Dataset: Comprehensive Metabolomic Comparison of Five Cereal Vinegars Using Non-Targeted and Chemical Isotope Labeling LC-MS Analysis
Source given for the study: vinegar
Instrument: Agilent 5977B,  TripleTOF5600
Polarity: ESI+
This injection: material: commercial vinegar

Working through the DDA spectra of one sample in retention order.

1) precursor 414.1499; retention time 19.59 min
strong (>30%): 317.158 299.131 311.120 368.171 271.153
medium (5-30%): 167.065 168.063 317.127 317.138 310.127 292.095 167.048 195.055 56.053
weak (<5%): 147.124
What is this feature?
Unknown.

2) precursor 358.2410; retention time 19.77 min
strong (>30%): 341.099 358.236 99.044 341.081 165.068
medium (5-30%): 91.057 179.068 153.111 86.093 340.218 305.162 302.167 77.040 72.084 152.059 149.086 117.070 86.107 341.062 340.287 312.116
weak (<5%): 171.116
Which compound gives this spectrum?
No confident match or formula.

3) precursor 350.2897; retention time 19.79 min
strong (>30%): 279.232 [C18H31O2+ (H9NO3 lost)] 261.220 [C18H29O+ (H11NO4 lost)]
medium (5-30%): 81.071 [C6H9+] 95.086 [C7H11+] 67.056 297.242 [C18H33O3+ (2 H2O + NH3 lost)] 243.209 109.102 [C8H13+] 93.071 [C7H9+] 161.132 [C12H17+ (C6H23NO5 lost)] 79.055 [C6H7+] 135.118 [C10H15+] 121.100 [C9H13+] 107.086 [C8H11+] 69.071 [C5H9+] 123.117 [C9H15+] 147.115 173.132 [C13H17+ (C5H23NO5 lost)] 133.100 [C10H13+] 55.057 137.134 187.148 [C14H19+ (C4H21NO5 lost)]
Annotation?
C18H40NO5+; most likely C18H36O5 as [M+NH4]+. No structure assigned. Class: Fatty Acyls.
Structure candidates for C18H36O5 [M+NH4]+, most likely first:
- 0.19 Isophloionolic acid, O=C(O)CCCCCCCC(O)C(O)CCCCCCCCO
- 0.81 other

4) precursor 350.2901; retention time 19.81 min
strong (>30%): 279.233 [C18H31O2+ (H9NO3 lost)] 261.223 [C18H29O+ (H11NO4 lost)]
medium (5-30%): 95.087 81.071 67.056 297.245 243.213 109.101 [C8H13+] 121.101 [C9H13+] 135.117 [C10H15+] 93.070 [C7H9+] 161.136 79.056 147.116 [C11H15+] 69.072 149.133 [C11H17+] 55.058 123.117 [C9H15+] 133.102 [C10H13+] 107.086 [C8H11+] 91.054 [C7H7+] 173.133 [C13H17+ (C5H23NO5 lost)]
Which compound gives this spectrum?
C18H40NO5+; most likely C18H36O5 as [M+NH4]+. No structure assigned.
Structure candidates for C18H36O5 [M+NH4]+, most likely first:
- 0.19 Isophloionolic acid, O=C(O)CCCCCCCC(O)C(O)CCCCCCCCO
- 0.81 other

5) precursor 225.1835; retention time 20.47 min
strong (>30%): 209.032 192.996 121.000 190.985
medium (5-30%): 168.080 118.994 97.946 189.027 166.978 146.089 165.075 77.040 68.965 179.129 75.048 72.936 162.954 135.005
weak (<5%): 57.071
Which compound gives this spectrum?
No confident match or formula.

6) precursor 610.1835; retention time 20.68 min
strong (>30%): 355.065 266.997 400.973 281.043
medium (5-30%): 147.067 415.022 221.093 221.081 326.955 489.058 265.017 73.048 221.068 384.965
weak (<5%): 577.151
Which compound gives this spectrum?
No annotation.

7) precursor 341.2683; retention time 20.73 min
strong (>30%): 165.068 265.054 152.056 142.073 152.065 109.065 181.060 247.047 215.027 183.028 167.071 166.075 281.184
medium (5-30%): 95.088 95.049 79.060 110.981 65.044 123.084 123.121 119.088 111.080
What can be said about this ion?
Unknown.

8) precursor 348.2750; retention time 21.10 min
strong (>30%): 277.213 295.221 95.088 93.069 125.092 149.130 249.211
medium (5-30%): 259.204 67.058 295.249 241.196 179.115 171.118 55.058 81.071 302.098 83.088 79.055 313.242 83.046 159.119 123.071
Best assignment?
Not annotated.

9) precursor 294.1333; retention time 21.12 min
strong (>30%): 135.045 [C8H7O2+ (C7H13NO3 lost)]
medium (5-30%): 202.045 77.040 [C6H5+] 161.097 [C11H13O+ (C4H7NO4 lost)] 91.053
Which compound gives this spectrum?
Ion formula C15H20NO5+; adduct and structure open.

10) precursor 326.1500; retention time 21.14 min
strong (>30%): 167.060 [C11H7N2+ (C7H13NO3 lost)] 195.055 [C12H7N2O+ (C6H13NO2 lost)] 140.049 [C10H6N+ (C8H14N2O3 lost)] 280.147
medium (5-30%): 326.149 [precursor] 185.067
weak (<5%): 203.854
Annotation?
C18H20N3O3+; most likely C18H19N3O3 as [M+H]+. No structure assigned.

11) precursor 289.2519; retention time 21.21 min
strong (>30%): 91.053 [C7H7+ (C13H26O lost)] 93.069 [C7H9+ (C13H24O lost)] 105.071 163.152
medium (5-30%): 135.115 81.066 133.982 84.961 127.891 197.052 81.077
Which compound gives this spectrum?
C20H33O+; most likely C20H32O as [M+H]+. No structure assigned.
Structure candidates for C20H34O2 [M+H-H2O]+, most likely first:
- 0.15 mestanolone m, CC12CCC(O)CC1CCC1C2CCC2(C)C1CCC2(C)O
- 0.85 other

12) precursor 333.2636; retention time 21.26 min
strong (>30%): 279.233 [C18H31O2+ (3 H2O lost)] 81.071 [C6H9+] 67.056 95.086 [C7H11+] 261.217 149.133 [C11H17+ (C7H20O5 lost)]
medium (5-30%): 113.096 [C7H13O+] 91.055 [C7H7+] 133.100 79.055 [C6H7+] 243.212 [C18H27+ (H10O5 lost)] 195.137 135.115 93.071 [C7H9+] 121.100 177.126 85.102 [C6H13+] 55.058 147.115 131.086 [C10H11+] 159.118 [C12H15+ (C6H22O5 lost)] 107.087 [C8H11+]
What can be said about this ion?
C18H37O5+; most likely C18H36O5 as [M+H]+. No structure assigned.
Structure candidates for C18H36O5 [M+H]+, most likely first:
- 0.05 CCCCCC(O)C(O)CC(O)CCCCCCCCC(=O)O (in silico)
- 0.04 9,10,13-trihydroxystearic acid, CCCCCC(O)CCC(O)C(O)CCCCCCCC(=O)O
- 0.03 9,12,13-trihydroxyoctadecanoic acid, CCCCCC(O)C(O)CCC(O)CCCCCCCC(=O)O (in silico)
- 0.88 other

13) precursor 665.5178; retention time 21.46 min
strong (>30%): 279.231 [C18H31O2+] 297.243 [C18H33O3+]
medium (5-30%): 333.264 [C18H37O5+] 261.224 315.253 [C18H35O4+] 355.238 141.126 243.208 333.245 [C21H33O3+]
Identity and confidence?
Ion formula C36H73O10+; adduct and structure open. Class: Fatty Acyls.

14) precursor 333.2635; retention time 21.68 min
strong (>30%): 279.234 [C18H31O2+ (3 H2O lost)] 81.071 261.221 [C18H29O+ (H8O4 lost)] 67.056 95.087 [C7H11+]
medium (5-30%): 123.116 [C9H15+] 79.055 [C6H7+] 109.101 [C8H13+] 121.100 [C9H13+] 93.069 [C7H9+] 297.242 [C18H33O3+ (2 H2O lost)] 55.057 69.071 243.210 [C18H27+ (H10O5 lost)] 149.132 [C11H17+ (C7H20O5 lost)] 135.116 107.085 [C8H11+] 173.132 [C13H17+ (C5H20O5 lost)] 137.131 133.101 [C10H13+] 147.117 [C11H15+ (C7H22O5 lost)] 195.139
Best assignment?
C18H37O5+; most likely C18H36O5 as [M+H]+. No structure assigned.
Structure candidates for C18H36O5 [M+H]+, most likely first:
- 0.05 CCCCCC(O)C(O)CC(O)CCCCCCCCC(=O)O (in silico)
- 0.04 9,10,13-trihydroxystearic acid, CCCCCC(O)CCC(O)C(O)CCCCCCCC(=O)O
- 0.03 9,12,13-trihydroxyoctadecanoic acid, CCCCCC(O)C(O)CCC(O)CCCCCCCC(=O)O (in silico)
- 0.88 other

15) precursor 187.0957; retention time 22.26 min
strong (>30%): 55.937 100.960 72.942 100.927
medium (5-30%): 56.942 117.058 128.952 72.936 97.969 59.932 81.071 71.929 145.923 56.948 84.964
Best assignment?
Unassigned.

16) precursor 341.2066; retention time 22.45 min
strong (>30%): 116.071 [C5H10NO2+] 70.068 86.097 [C5H12N+]
medium (5-30%): 198.150 [C11H20NO2+ (C6H9NO3 lost)] 152.063 [C12H8+•] 57.074 165.067 [C8H9N2O2+ (C9H20O3 lost)]
What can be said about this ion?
C17H29N2O5+; most likely C17H28N2O5 as [M+H]+. No structure assigned.
Structure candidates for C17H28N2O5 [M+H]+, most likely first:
- 0.08 CCC(C)C(=O)C(=O)NC(C(=O)N1CCCC1C(=O)O)C(C)CC (in silico)
- 0.03 CCC(C)C(NC(=O)C(=O)CC(C)C)C(=O)N1CCCC1C(=O)O (in silico)
- 0.89 other

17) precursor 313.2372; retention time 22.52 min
strong (>30%): 277.217 [C18H29O2+ (2 H2O lost)] 295.226 [C18H31O3+ (H2O lost)] 141.127 [C9H17O+ (C9H16O3 lost)]
medium (5-30%): 171.101 [C9H15O3+ (C9H18O lost)] 67.057 55.056 135.114 97.100 [C7H13+] 79.057 81.070 [C6H9+] 163.111 [C11H15O+ (C7H18O3 lost)] 161.131 91.053 107.087 83.050 [C5H7O+] 93.070 [C7H9+] 193.166 125.095 [C8H13O+ (C10H20O3 lost)] 153.125 121.101 [C9H13+ (C9H20O4 lost)] 179.143 [C12H19O+ (C6H14O3 lost)] 153.092 [C9H13O2+ (C9H20O2 lost)]
Identity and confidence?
Ion formula C18H33O4+; adduct and structure open.

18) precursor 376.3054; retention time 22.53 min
strong (>30%): 277.215 [C18H29O2+ (C2H13NO3 lost)] 313.237 [C18H33O4+ (C2H9NO lost)] 295.229 [C18H31O3+ (C2H11NO2 lost)]
medium (5-30%): 169.126 135.112 167.063 234.148 84.965 67.056 86.100
Identity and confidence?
C20H42NO5+; most likely C20H38O5 as [M+NH4]+. No structure assigned.

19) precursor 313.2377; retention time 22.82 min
strong (>30%): 295.226 [C18H31O3+ (H2O lost)] 277.217 [C18H29O2+ (2 H2O lost)] 141.128
medium (5-30%): 67.057 169.123 81.071 [C6H9+] 163.112 [C11H15O+ (C7H18O3 lost)] 99.081 [C6H11O+] 71.087 93.070 [C7H9+] 133.102 [C10H13+ (C8H20O4 lost)] 145.101 [C11H13+ (C7H20O4 lost)] 135.116 [C10H15+ (C8H18O4 lost)] 55.056 179.145 105.071 [C8H9+] 161.135 231.210 [C17H27+ (CH6O4 lost)] 151.113 [C10H15O+ (C8H18O3 lost)] 165.126 249.216 79.056
What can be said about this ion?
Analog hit: FA 18:2;O3 | [M+H-H2O]+ | delta +2.0157 | +H2. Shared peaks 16, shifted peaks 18. Ion formula C18H33O4+. The formula is firmer than the structure.

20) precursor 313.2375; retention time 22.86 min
strong (>30%): 295.226 [C18H31O3+ (H2O lost)] 277.214 141.127 [C9H17O+ (C9H16O3 lost)]
medium (5-30%): 67.056 71.087 163.113 81.072 135.118 [C10H15+ (C8H18O4 lost)] 93.071 [C7H9+] 79.056 99.081 [C6H11O+] 161.133 [C12H17+ (C6H16O4 lost)] 127.113 [C8H15O+ (C10H18O3 lost)] 169.121 [C10H17O2+ (C8H16O2 lost)] 55.057 109.102 [C8H13+] 95.086 [C7H11+] 165.125 107.087 [C8H11+] 133.102 [C10H13+ (C8H20O4 lost)] 145.103 83.050 [C5H7O+]
Annotation?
Ion formula C18H33O4+; adduct and structure open.

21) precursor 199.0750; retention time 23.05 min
strong (>30%): 128.062 [C10H8+•] 152.062 [C12H8+•] 153.069 [C12H9+ (CH2O2 lost)]
medium (5-30%): 127.054 [C10H7+ (C3H4O2 lost)] 115.054 [C9H7+ (C4H4O2 lost)] 141.070 [C11H9+ (C2H2O2 lost)] 77.039 [C6H5+ (C7H6O2 lost)] 91.054 [C7H7+ (C6H4O2 lost)] 151.054 [C12H7+ (CH4O2 lost)] 105.033 [C7H5O+ (C6H6O lost)] 143.085 [C11H11+ (C2O2 lost)] 103.056 126.045 65.041 150.048
weak (<5%): 102.046
Annotation?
Ion formula C13H11O2+; adduct and structure open.

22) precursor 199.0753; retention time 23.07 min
strong (>30%): 128.062 [C10H8+•] 152.062 [C12H8+•] 153.069 [C12H9+ (CH2O2 lost)]
medium (5-30%): 127.053 115.054 [C9H7+ (C4H4O2 lost)] 151.054 [C12H7+ (CH4O2 lost)] 141.070 [C11H9+ (C2H2O2 lost)] 77.039 [C6H5+ (C7H6O2 lost)] 91.055 [C7H7+ (C6H4O2 lost)] 143.086 [C11H11+ (C2O2 lost)] 126.046 105.032 65.041 199.076 [precursor] 103.056 102.047
weak (<5%): 150.048 171.080 [C12H11O+ (CO lost)]
Identity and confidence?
Ion formula C13H11O2+; adduct and structure open.

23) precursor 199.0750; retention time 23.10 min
strong (>30%): 128.062 [C10H8+•] 152.062 [C12H8+•]
medium (5-30%): 153.069 [C12H9+ (CH2O2 lost)] 127.054 [C10H7+ (C3H4O2 lost)] 115.055 [C9H7+ (C4H4O2 lost)] 141.070 [C11H9+ (C2H2O2 lost)] 151.054 [C12H7+ (CH4O2 lost)] 77.040 91.055 [C7H7+ (C6H4O2 lost)] 143.086 [C11H11+ (C2O2 lost)] 105.034 [C7H5O+ (C6H6O lost)] 126.046 65.041 103.054 [C8H7+ (C5H4O2 lost)] 102.047 150.046 171.080 [C12H11O+ (CO lost)]
weak (<5%): 199.075 [precursor]
Identity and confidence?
Ion formula C13H11O2+; adduct and structure open.

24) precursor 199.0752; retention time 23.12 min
strong (>30%): 128.062 [C10H8+•] 152.062 [C12H8+•]
medium (5-30%): 153.070 [C12H9+ (CH2O2 lost)] 127.054 [C10H7+ (C3H4O2 lost)] 115.055 [C9H7+ (C4H4O2 lost)] 151.055 [C12H7+ (CH4O2 lost)] 141.069 [C11H9+ (C2H2O2 lost)] 77.040 91.055 [C7H7+ (C6H4O2 lost)] 143.086 [C11H11+ (C2O2 lost)] 105.034 [C7H5O+ (C6H6O lost)] 103.054 [C8H7+ (C5H4O2 lost)] 65.041 126.046 171.082 [C12H11O+ (CO lost)] 102.047
weak (<5%): 150.046 199.076 [precursor]
Annotation?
Ion formula C13H11O2+; adduct and structure open.

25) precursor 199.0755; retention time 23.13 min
strong (>30%): 128.063 [C10H8+•] 152.062 [C12H8+•]
medium (5-30%): 153.070 [C12H9+ (CH2O2 lost)] 127.054 [C10H7+ (C3H4O2 lost)] 115.054 [C9H7+ (C4H4O2 lost)] 141.070 [C11H9+ (C2H2O2 lost)] 77.041 91.054 [C7H7+ (C6H4O2 lost)] 105.034 [C7H5O+ (C6H6O lost)] 151.055 [C12H7+ (CH4O2 lost)] 143.086 [C11H11+ (C2O2 lost)] 199.076 [precursor] 126.047 171.080 [C12H11O+ (CO lost)] 103.055 [C8H7+ (C5H4O2 lost)]
weak (<5%): 65.042 55.020
Best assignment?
Ion formula C13H11O2+; adduct and structure open.
